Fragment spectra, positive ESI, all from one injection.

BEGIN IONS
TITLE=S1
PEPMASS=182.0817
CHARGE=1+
91.0542 7 C7H7+ (C2H5NO3 lost)
95.0492 3 C6H7O+ (C3H5NO2 lost)
119.0495 23 C8H7O+ (CH5NO2 lost)
123.0443 37 C7H7O2+ (C2H5NO lost)
124.0478 3
125.0213 3
128.0196 2
136.0762 100 C8H10NO+ (CH2O2 lost)
137.0794 9
147.0444 20 C9H7O2+ (H2O + NH3 lost)
165.0548 42 C9H9O3+ (NH3 lost)
166.0582 5
175.0317 2
182.0817 4 C9H12NO3+ (precursor)
END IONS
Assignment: [M+H]+ of Tyrosine (C9H11NO3); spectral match. c1cc(O)ccc1CC(N)C(=O)O Stereochemistry is not determined. Class: Organic acids and derivatives > Carboxylic acids and derivatives. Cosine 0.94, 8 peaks. Observed at 0.4 min.

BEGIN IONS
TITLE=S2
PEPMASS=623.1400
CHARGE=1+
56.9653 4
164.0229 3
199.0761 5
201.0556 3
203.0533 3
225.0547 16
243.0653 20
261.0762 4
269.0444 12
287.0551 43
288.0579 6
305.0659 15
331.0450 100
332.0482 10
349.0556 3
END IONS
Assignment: Unassigned. Observed at 0.5 min.

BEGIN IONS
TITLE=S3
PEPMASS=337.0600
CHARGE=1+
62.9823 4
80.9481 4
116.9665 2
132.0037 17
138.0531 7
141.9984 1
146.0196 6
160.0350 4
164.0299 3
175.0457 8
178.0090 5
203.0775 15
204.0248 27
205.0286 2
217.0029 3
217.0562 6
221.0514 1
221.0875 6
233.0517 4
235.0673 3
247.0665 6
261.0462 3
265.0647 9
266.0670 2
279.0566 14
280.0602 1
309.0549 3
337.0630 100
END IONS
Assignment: Unknown. Observed at 0.6 min.

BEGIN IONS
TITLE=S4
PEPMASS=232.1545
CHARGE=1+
60.0812 10 C3H10N+
85.0285 100 C4H5O2+
86.0318 5
144.1023 2 C7H14NO2+ (C4H8O2 lost)
173.0812 15 C8H13O4+ (C3H9N lost)
232.1544 36 C11H22NO4+ (precursor)
END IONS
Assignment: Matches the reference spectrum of CAR 4:0: C11H21NO4, ion [M+H]+. Branching and the place of the chain on the backbone are not determined. (acylcarnitine). Observed at 0.8 min.

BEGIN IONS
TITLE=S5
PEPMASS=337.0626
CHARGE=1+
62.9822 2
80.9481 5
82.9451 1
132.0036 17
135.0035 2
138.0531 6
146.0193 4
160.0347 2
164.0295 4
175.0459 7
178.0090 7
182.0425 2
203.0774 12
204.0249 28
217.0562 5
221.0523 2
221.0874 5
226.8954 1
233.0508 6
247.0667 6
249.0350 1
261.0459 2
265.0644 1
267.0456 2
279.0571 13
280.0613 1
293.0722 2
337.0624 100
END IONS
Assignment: No confident match or formula. Observed at 0.8 min.

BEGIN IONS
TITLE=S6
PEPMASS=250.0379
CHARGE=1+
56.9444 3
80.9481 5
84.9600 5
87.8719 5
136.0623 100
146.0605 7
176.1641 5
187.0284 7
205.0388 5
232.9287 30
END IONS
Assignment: Unassigned. Observed at 0.9 min.

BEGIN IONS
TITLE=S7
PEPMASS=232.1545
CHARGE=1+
60.0813 10 C3H10N+
85.0286 100 C4H5O2+
86.0319 4
144.1023 2 C7H14NO2+ (C4H8O2 lost)
173.0813 17 C8H13O4+ (C3H9N lost)
232.1546 37 C11H22NO4+ (precursor)
END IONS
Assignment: C11H21NO4, seen as [M+H]+: CAR 4:0. Belongs to acylcarnitine. Observed at 1.0 min.

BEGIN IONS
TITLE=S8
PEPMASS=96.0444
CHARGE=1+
55.0548 3
56.0500 2
67.0547 3
68.0499 100 C4H6N+ (CO lost)
69.0339 5 C4H5O+ (HCN lost)
69.0451 5
69.0533 4
69.0703 2
79.0545 5
80.0133 3
86.0065 2
96.0445 96 C5H6NO+ (precursor)
END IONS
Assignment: The ion is C5H6NO+. Observed at 1.0 min.

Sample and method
Species: Mus musculus
Acquired on: Q Exactive
This injection: time: 10 weeks; material: blood plasma
Study: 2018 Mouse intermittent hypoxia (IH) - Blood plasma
